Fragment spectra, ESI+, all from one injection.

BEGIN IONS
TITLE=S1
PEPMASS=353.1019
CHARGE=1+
79.0549 8 C6H7+
103.0545 5 C8H7+
105.0703 10 C8H9+
123.0807 12 C8H11O+
133.0649 86 C9H9O+
137.0235 27 C7H5O3+
142.0413 5
157.0648 100 C11H9O+
158.0681 4
161.0236 9 C9H5O3+
201.0548 3
307.0599 3
307.0964 3
323.0555 3
324.0625 16 C18H12O6+•
325.0703 6 C18H13O6+ (loss of C2H4)
335.0909 25 C20H15O5+ (loss of H2O)
353.1016 62 C20H17O6+ (precursor)
END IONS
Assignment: Composition C20H17O6+; not identified further. Confidence 0.98. CE 27.5.

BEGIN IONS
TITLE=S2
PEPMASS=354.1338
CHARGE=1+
70.0659 39 C4H8N+
98.0605 71 C5H8NO+
103.0548 5 C8H7+
131.0493 14 C9H7O+
136.0758 15 C8H10NO+
153.0182 13 C7H5O4+
162.0550 8 C9H8NO2+
190.0501 5 C10H8NO3+
191.0337 17 C10H7O4+
204.0656 11 C11H10NO3+
232.0603 100 C12H10NO4+
250.0705 9 C12H12NO5+
257.0809 39 C15H13O4+ (loss of C5H7NO)
295.0964 7 C18H15O4+ (loss of C2H5NO)
307.0953 5
336.1229 64 C20H18NO4+ (loss of H2O)
337.1280 6
354.1349 12 C20H20NO5+ (precursor)
END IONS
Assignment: Composition C20H20NO5+; not identified further. Confidence 0.99. CE 27.5.

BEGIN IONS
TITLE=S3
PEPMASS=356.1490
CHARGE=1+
86.0605 3
96.0812 20 C6H10N+
100.0762 7 C5H10NO+
124.0758 6 C7H10NO+
131.0493 10 C9H7O+
167.0213 14 C7H5NO4+•
178.0135 5
185.0316 7
192.0288 9 C9H6NO4+
192.0654 20 C10H10NO3+
205.0372 5
210.0752 4
234.0760 55 C12H12NO4+
271.0836 14 C15H13NO4+•
338.1384 100 C20H20NO4+ (loss of H2O)
339.1443 7
356.1483 11 C20H22NO5+ (precursor)
END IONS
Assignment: Composition C20H22NO5+; not identified further. Confidence 0.97. CE 27.5.

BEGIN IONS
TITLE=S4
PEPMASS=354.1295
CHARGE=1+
160.0505 100 C8H6N3O+
192.0766 95 C9H10N3O2+
END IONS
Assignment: Likely formula C15H19N3O7 ([M+H]+, ion C15H20N3O7+). Confidence 0.98. CE 27.5.
Candidates for C15H19N3O7 [M+H]+, with the chance of each: COC(=O)Nc1nc2ccccc2n1C1OC(CO)C(O)C(O)C1O (in silico), p=0.21 | something else, p=0.79

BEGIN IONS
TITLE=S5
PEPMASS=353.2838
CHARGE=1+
81.0705 38 C6H9+
93.0704 32 C7H9+
95.0495 33 C6H7O+
95.0859 42 C7H11+
105.0702 28 C8H9+
107.0859 36 C8H11+
109.1015 27 C8H13+
119.0859 26 C9H11+
131.0854 22 C10H11+
133.1013 33 C10H13+
145.1009 26 C11H13+
147.1167 25 C11H15+
159.1170 27 C12H15+
161.1324 19 C12H17+
173.1328 21 C13H17+
201.1639 28 C15H21+
335.2729 23 C25H35+ (loss of H2O)
353.2838 100 C25H37O+ (precursor)
END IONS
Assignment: Composition C25H37O+; not identified further. Confidence 0.97. CE 27.5.

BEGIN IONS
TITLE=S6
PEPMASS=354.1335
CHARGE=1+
96.0449 100 C5H6NO+
107.0494 4
119.0493 5 C8H7O+
125.0235 9 C6H5O3+
147.0440 9 C9H7O2+
217.0496 4 C12H9O4+
259.0966 8 C15H15O4+ (loss of C5H5NO)
END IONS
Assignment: Level 4: C20H20NO5+. CE 27.5.

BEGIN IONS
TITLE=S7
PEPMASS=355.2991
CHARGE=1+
55.0550 35 C4H7+
67.0550 40 C5H7+
69.0706 36 C5H9+
81.0705 100 C6H9+
93.0704 67 C7H9+
95.0860 89 C7H11+
105.0703 60 C8H9+
107.0858 90 C8H11+
109.1015 58 C8H13+
119.0857 73 C9H11+
121.1014 60 C9H13+
133.1012 47 C10H13+
135.1168 41 C10H15+
147.1167 41 C11H15+
149.1324 33 C11H17+
159.1168 34 C12H15+
161.1321 30 C12H17+
355.2993 97 C25H39O+ (precursor)
END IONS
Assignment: Composition C25H39O+; not identified further. Confidence 0.99. CE 27.5.

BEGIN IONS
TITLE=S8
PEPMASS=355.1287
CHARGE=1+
81.0454 75 C4H5N2+
103.0547 42 C8H7+
107.0608 18 C6H7N2+
109.0400 52 C5H5N2O+
131.0494 100 C9H7O+
131.0604 20 C8H7N2+
135.0553 23 C7H7N2O+
147.0549 23 C8H7N2O+
159.0554 35 C9H7N2O+
161.0711 33 C9H9N2O+
187.0504 50 C10H7N2O2+
189.0661 33 C10H9N2O2+
205.0619 36 C10H9N2O3+
215.0452 79 C11H7N2O3+
233.0558 86 C11H9N2O4+
291.1129 40 C18H15N2O2+ (loss of CH2O2 + H2O)
319.1077 38 C19H15N2O3+ (loss of 2 H2O)
337.1182 58 C19H17N2O4+ (loss of H2O)
END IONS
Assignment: Best ion formula, uncertain: C19H19N2O5+. Confidence 0.64. CE 27.5.
Candidates for C19H18N2O5 [M+H]+, with the chance of each: 4-[2-(4-ethylphenoxy)ethylamino]-3-nitrochromen-2-one, CCc1ccc(OCCNc2c([N+](=O)[O-])c(=O)oc3ccccc23)cc1, p=0.21 | something else, p=0.79

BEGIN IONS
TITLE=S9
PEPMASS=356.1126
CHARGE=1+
109.0286 5 C6H5O2+
123.0442 8 C7H7O2+
131.0491 8 C9H7O+
161.0231 4
165.0184 4 C8H5O4+
179.0337 17 C9H7O4+
207.0286 100 C10H7O5+
208.0321 4
225.0391 6 C10H9O6+
235.0234 48 C11H7O6+
252.0501 26 C11H10NO6+
253.0330 5
269.0806 3
311.0909 21 C18H15O5+ (loss of CH3NO)
339.0858 15 C19H15O6+ (loss of NH3)
356.1123 9 C19H18NO6+ (precursor)
END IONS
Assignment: Composition C19H18NO6+; not identified further. Confidence 0.99. CE 27.5.

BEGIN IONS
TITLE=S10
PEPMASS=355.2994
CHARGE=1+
67.0550 27 C5H7+
79.0548 23 C6H7+
81.0705 88 C6H9+
93.0704 44 C7H9+
95.0860 64 C7H11+
105.0702 38 C8H9+
107.0858 46 C8H11+
109.1015 35 C8H13+
119.0857 38 C9H11+
121.1012 32 C9H13+
133.1012 22 C10H13+
135.1169 24 C10H15+
145.1011 22 C11H13+
147.1167 22 C11H15+
149.1324 23 C11H17+
159.1167 27 C12H15+
337.2885 27 C25H37+ (loss of H2O)
355.2991 100 C25H39O+ (precursor)
END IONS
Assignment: Composition C25H39O+; not identified further. Confidence 0.99. CE 27.5.

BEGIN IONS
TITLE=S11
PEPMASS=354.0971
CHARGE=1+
53.0394 9 C4H5+
81.0341 19 C5H5O+
121.0285 12 C7H5O2+
131.0491 6 C9H7O+
149.0234 7 C8H5O3+
167.0339 25 C8H7O4+
177.0182 12 C9H5O4+
191.0339 12 C10H7O4+
195.0288 100 C9H7O5+
205.0132 43
223.0238 53 C10H7O6+
233.0079 42
250.0345 63 C11H8NO6+
253.0858 8 C16H13O3+
268.0448 6
281.0805 16 C17H13O4+ (loss of C2H3NO2)
309.0754 35 C18H13O5+ (loss of CH3NO)
326.1020 24 C18H16NO5+ (loss of CO)
END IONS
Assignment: Best ion formula, uncertain: C19H16NO6+. Confidence 0.82. CE 27.5.

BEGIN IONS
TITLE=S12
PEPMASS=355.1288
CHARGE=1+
81.0341 10 C5H5O+
83.0498 11 C5H7O+
103.0546 8 C8H7+
105.0703 9 C8H9+
131.0493 18 C9H7O+
137.0233 10 C7H5O3+
150.0550 9 C8H8NO2+
164.0343 12 C8H6NO3+
178.0498 19 C9H8NO3+
179.0341 9 C9H7O4+
206.0448 100 C10H8NO4+
224.0552 8 C10H10NO5+
234.0396 54 C11H8NO5+
251.0184 18
251.0656 10 C11H11N2O5+
269.0287 8
310.1071 25 C18H16NO4+ (loss of CH3NO)
338.1017 31 C19H16NO5+ (loss of NH3)
END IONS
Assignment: Likely formula C19H18N2O5 ([M+H]+, ion C19H19N2O5+). Confidence 0.91. CE 27.5.

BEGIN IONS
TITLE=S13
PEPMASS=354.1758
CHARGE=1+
53.0394 4 C4H5+
55.0187 7 C3H3O+
57.0344 5 C3H5O+
61.0293 6 C2H5O2+
69.0343 36 C4H5O+
73.0292 6 C3H5O2+
81.0341 23 C5H5O+
85.0290 100 C4H5O2+
87.0083 46 C3H3O3+
97.0289 30 C5H5O2+
99.0444 13 C5H7O2+
105.0186 68 C3H5O4+
109.0287 27 C6H5O2+
121.0290 5 C7H5O2+
127.0391 67 C6H7O3+
145.0494 32 C6H9O4+
159.0286 12 C6H7O5+
231.0497 19
END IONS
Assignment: Likely formula C14H24O9 ([M+NH4]+, ion C14H28NO9+). Class: Fatty Acyls. Confidence 0.98. CE 27.5.
Candidates for C14H24O9 [M+NH4]+, with the chance of each: CC(C)CCOC1OC(COC(=O)CC(=O)O)C(O)C(O)C1O (in silico), p=0.07 | CCCCCOC1OC(COC(=O)CC(=O)O)C(O)C(O)C1O (in silico), p=0.05 | something else, p=0.88

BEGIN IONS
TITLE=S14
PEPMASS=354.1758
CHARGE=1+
53.0394 4 C4H5+
55.0187 7 C3H3O+
57.0344 5 C3H5O+
61.0293 6 C2H5O2+
69.0343 36 C4H5O+
73.0292 6 C3H5O2+
81.0341 23 C5H5O+
85.0290 100 C4H5O2+
87.0083 46 C3H3O3+
97.0289 30 C5H5O2+
99.0444 13 C5H7O2+
105.0186 68 C3H5O4+
109.0287 27 C6H5O2+
121.0290 5 C7H5O2+
127.0391 67 C6H7O3+
145.0494 32 C6H9O4+
159.0286 12 C6H7O5+
231.0497 19
END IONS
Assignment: Likely formula C14H24O9 ([M+NH4]+, ion C14H28NO9+). Class: Fatty Acyls. Confidence 0.98. CE 27.5.
Candidates for C14H24O9 [M+NH4]+, with the chance of each: CC(C)CCOC1OC(COC(=O)CC(=O)O)C(O)C(O)C1O (in silico), p=0.07 | CCCCCOC1OC(COC(=O)CC(=O)O)C(O)C(O)C1O (in silico), p=0.05 | something else, p=0.88

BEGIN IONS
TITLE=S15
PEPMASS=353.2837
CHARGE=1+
67.0550 31 C5H7+
79.0549 23 C6H7+
81.0705 63 C6H9+
91.0547 24 C7H7+
93.0705 40 C7H9+
95.0497 31 C6H7O+
95.0860 53 C7H11+
105.0702 47 C8H9+
107.0859 38 C8H11+
109.1015 31 C8H13+
119.0857 41 C9H11+
121.1014 27 C9H13+
133.1012 30 C10H13+
145.1011 31 C11H13+
147.1168 23 C11H15+
159.1171 30 C12H15+
335.2731 25 C25H35+ (loss of H2O)
353.2839 100 C25H37O+ (precursor)
END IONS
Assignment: Composition C25H37O+; not identified further. Confidence 1.00. CE 27.5.

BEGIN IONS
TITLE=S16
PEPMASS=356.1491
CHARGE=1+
83.0133 5 C4H3O2+
84.0815 4 C5H10N+
91.0546 3 C7H7+
103.0546 16 C8H7+
131.0492 62 C9H7O+
181.0130 30 C8H5O5+
189.0542 4 C11H9O3+
199.0236 14
207.0649 3 C11H11O4+
217.0495 4 C12H9O4+
226.1075 3 C11H16NO4+
235.0599 37 C12H11O5+
252.0866 11 C12H14NO5+
253.0701 5
285.0752 4 C16H13O5+ (loss of C4H9N)
321.1111 4
339.1224 18 C20H19O5+ (loss of NH3)
356.1489 100 C20H22NO5+ (precursor)
END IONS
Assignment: Composition C20H22NO5+; not identified further. Confidence 0.96. CE 27.5.

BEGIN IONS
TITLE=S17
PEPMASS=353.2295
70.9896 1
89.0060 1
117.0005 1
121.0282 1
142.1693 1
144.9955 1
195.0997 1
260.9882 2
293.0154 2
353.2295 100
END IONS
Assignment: No confident match or formula. CE 27.5.

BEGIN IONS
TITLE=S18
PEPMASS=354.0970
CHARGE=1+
103.0546 25 C8H7+
131.0492 88 C9H7O+
147.0075 26
160.0392 35 C9H6NO2+
165.0185 19 C8H5O4+
187.0024 17
204.0295 16 C10H6NO4+
205.0132 43
207.0285 14 C10H7O5+
214.9973 15
222.0396 69 C10H8NO5+
232.0239 100 C11H6NO5+
233.0078 24
250.0347 52 C11H8NO6+
291.0643 15
293.0800 17
308.0915 25 C18H14NO4+ (loss of CH2O2)
354.0965 15 C19H16NO6+ (precursor)
END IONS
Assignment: Likely formula C19H15NO6 ([M+H]+, ion C19H16NO6+). Confidence 0.91. CE 27.5.

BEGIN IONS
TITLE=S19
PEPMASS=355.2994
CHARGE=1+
55.0550 37 C4H7+
67.0550 44 C5H7+
69.0706 45 C5H9+
79.0549 27 C6H7+
81.0705 100 C6H9+
91.0547 27 C7H7+
93.0704 78 C7H9+
95.0860 92 C7H11+
105.0702 46 C8H9+
107.0858 83 C8H11+
109.1015 63 C8H13+
119.0856 62 C9H11+
121.1013 49 C9H13+
133.1010 44 C10H13+
135.1169 59 C10H15+
147.1170 32 C11H15+
149.1321 33 C11H17+
355.3002 74 C25H39O+ (precursor)
END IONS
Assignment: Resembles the [M+H]+ spectrum of ergocalciferol (C=C1CCC(O)CC1=CC=C1CCCC2(C)C1CCC2C(C)C=CC(C)C(C)C, m/z 397.3465); the precursor differs by -C3H6. (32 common, 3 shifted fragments) So [M+H]+ of C25H38O. The link is tentative. CE 27.5.

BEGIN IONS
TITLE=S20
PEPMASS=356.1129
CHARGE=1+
103.0549 4
109.0287 5 C6H5O2+
111.0444 3
123.0442 7 C7H7O2+
131.0493 12 C9H7O+
165.0186 4 C8H5O4+
179.0339 16 C9H7O4+
207.0288 100 C10H7O5+
208.0326 3
211.0237 3
225.0391 7 C10H9O6+
235.0236 44 C11H7O6+
252.0503 25 C11H10NO6+
253.0323 4
311.0910 19 C18H15O5+ (loss of CH3NO)
339.0860 15 C19H15O6+ (loss of NH3)
356.1131 10 C19H18NO6+ (precursor)
END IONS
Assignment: Composition C19H18NO6+; not identified further. Confidence 0.99. CE 27.5.

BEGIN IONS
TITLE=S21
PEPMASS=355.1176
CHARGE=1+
121.0286 7 C7H5O2+
151.0390 15 C8H7O3+
181.0647 7 C13H9O+
209.0601 5 C14H9O2+
223.0752 5 C15H11O2+
237.0547 9 C15H9O3+
251.0703 15 C16H11O3+
265.0495 100 C16H9O4+ (loss of C4H10O2)
266.0531 5
277.0858 9 C18H13O3+ (loss of C2H6O3)
293.1169 17 C19H17O3+ (loss of CH2O3)
337.1068 3
355.1173 27 C20H19O6+ (precursor)
END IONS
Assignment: Likely formula C20H18O6 ([M+H]+, ion C20H19O6+). Confidence 0.95. CE 27.5.

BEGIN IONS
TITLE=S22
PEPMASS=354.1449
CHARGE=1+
60.0565 15
79.0549 5 C6H7+
103.0546 8 C8H7+
107.0495 5 C7H7O+
121.0286 5 C7H5O2+
131.0492 23 C9H7O+
135.0442 5 C8H7O2+
137.0233 6 C7H5O3+
147.0440 11 C9H7O2+
163.0389 31 C9H7O3+
190.0498 11 C10H8NO3+
191.0338 100 C10H7O4+
222.0395 7
223.0236 5
250.0827 6 C11H12N3O4+
294.1123 9 C18H16NO3+ (loss of CH4N2O)
295.0962 48 C18H15O4+ (loss of CH5N3)
354.1437 9 C19H20N3O4+ (precursor)
END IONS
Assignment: Likely formula C19H19N3O4 ([M+H]+, ion C19H20N3O4+). Confidence 0.97. CE 27.5.

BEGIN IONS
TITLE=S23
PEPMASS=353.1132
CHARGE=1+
103.0545 7 C8H7+
105.0451 6 C6H5N2+
107.0608 11 C6H7N2+
131.0492 19 C9H7O+
135.0553 29 C7H7N2O+
147.0552 9 C8H7N2O+
203.0450 62 C10H7N2O3+
205.0119 7
213.0295 9
222.0398 7 C10H8NO5+
231.0399 100 C11H7N2O4+
232.0240 12 C11H6NO5+
249.0506 61 C11H9N2O5+
250.0339 9
267.0613 10
291.1128 8 C18H15N2O2+ (loss of CH2O3)
293.0797 5
335.1025 12 C19H15N2O4+ (loss of H2O)
END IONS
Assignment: Likely formula C19H16N2O5 ([M+H]+, ion C19H17N2O5+). Confidence 0.77. CE 27.5.

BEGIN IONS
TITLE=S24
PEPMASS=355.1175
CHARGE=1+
67.0186 23 C4H3O+
68.9979 6 C3HO2+
95.0860 7 C7H11+
121.0286 67 C7H5O2+
145.0284 14 C9H5O2+
163.0391 17 C9H7O3+
175.0751 6 C11H11O2+
187.0387 8 C11H7O3+
227.0708 6 C14H11O3+
229.0496 5 C13H9O4+
239.0703 6 C15H11O3+
247.0602 38 C13H11O5+
277.0856 10 C18H13O3+ (loss of C2H6O3)
281.1167 5 C18H17O3+ (loss of C2H2O3)
293.1170 13 C19H17O3+ (loss of CH2O3)
309.1118 6 C19H17O4+ (loss of CH2O2)
311.1273 47 C19H19O4+ (loss of CO2)
355.1173 100 C20H19O6+ (precursor)
END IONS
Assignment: Composition C20H19O6+; not identified further. Confidence 1.00. CE 27.5.

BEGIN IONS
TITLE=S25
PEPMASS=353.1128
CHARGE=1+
67.0187 3
140.0343 4
190.0133 50
204.0291 12 C10H6NO4+
208.0239 76 C9H6NO5+
222.0397 6 C10H8NO5+
232.0239 11 C11H6NO5+
294.0757 28 C17H12NO4+ (loss of C2H5NO)
336.0862 100 C19H14NO5+ (loss of NH3)
337.0896 7
353.1129 16 C19H17N2O5+ (precursor)
END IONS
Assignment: Likely formula C19H16N2O5 ([M+H]+, ion C19H17N2O5+). Confidence 0.99. CE 27.5.

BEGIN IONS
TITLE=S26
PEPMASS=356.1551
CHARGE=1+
55.0187 6 C3H3O+
57.0342 9 C3H5O+
61.0292 6 C2H5O2+
69.0343 34 C4H5O+
73.0655 16 C4H9O+
81.0341 18 C5H5O+
85.0290 100 C4H5O2+
87.0083 46 C3H3O3+
97.0289 27 C5H5O2+
99.0447 10 C5H7O2+
105.0186 83 C3H5O4+
109.0288 29 C6H5O2+
117.0551 10 C5H9O3+
127.0391 65 C6H7O3+
145.0494 27 C6H9O4+
159.0288 7 C6H7O5+
231.0495 18
249.0606 7
END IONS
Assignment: Likely formula C13H22O10 ([M+NH4]+, ion C13H26NO10+). Confidence 0.95. CE 27.5.

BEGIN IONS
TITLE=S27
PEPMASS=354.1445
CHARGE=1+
60.0564 17
68.9979 4 C3HO2+
72.0563 4
79.0550 5 C6H7+
107.0494 6 C7H7O+
121.0287 5 C7H5O2+
131.0491 9 C9H7O+
135.0441 6 C8H7O2+
147.0438 12 C9H7O2+
163.0388 35 C9H7O3+
190.0496 11 C10H8NO3+
191.0336 100 C10H7O4+
209.0444 5
234.0757 6 C12H12NO4+
250.0841 5
294.1118 10 C18H16NO3+ (loss of CH4N2O)
295.0959 56 C18H15O4+ (loss of CH5N3)
354.1424 12 C19H20N3O4+ (precursor)
END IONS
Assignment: Likely formula C19H19N3O4 ([M+H]+, ion C19H20N3O4+). Confidence 0.98. CE 27.5.

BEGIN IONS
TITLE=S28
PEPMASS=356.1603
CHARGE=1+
60.0565 5
72.0564 9
79.0549 4 C6H7+
97.0653 7 C6H9O+
98.0717 21 C4H8N3+
100.0761 10 C5H10NO+
131.0490 7 C9H7O+
137.0600 5 C8H9O2+
175.0391 10 C10H7O3+
192.0653 10 C10H10NO3+
193.0494 6 C10H9O4+
216.0770 8 C11H10N3O2+
224.1035 5 C10H14N3O3+
234.0872 14 C11H12N3O3+
252.0978 100 C11H14N3O4+
279.1013 12 C18H15O3+ (loss of CH7N3O)
338.1503 8 C19H20N3O3+ (loss of H2O)
356.1601 56 C19H22N3O4+ (precursor)
END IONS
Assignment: Likely formula C19H21N3O4 ([M+H]+, ion C19H22N3O4+). Confidence 0.79. CE 27.5.

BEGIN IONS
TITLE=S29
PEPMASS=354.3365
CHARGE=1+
55.0551 6 C4H7+
60.0565 2
67.0550 12 C5H7+
69.0707 6 C5H9+
70.0659 15 C4H8N+
79.0548 3 C6H7+
81.0705 12 C6H9+
88.0763 19 C4H10NO+
93.0703 2 C7H9+
95.0860 6 C7H11+
102.0917 5 C5H12NO+
106.0867 8 C4H12NO2+
163.0390 4
191.0338 13
262.2251 2
295.0965 5
336.3264 5 C22H42NO+ (loss of H2O)
354.3364 100 C22H44NO2+ (precursor)
END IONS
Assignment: Composition C22H44NO2+; not identified further. Confidence 0.99. CE 27.5.
Candidates for C22H43NO2 [M+H]+, with the chance of each: CCCCCC=CCC=CCCCCCCCCN(CCO)CCO, p=0.32 | something else, p=0.68

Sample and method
Source given for the study: Scutellaria barbata
MS platform: Q Exactive
Project: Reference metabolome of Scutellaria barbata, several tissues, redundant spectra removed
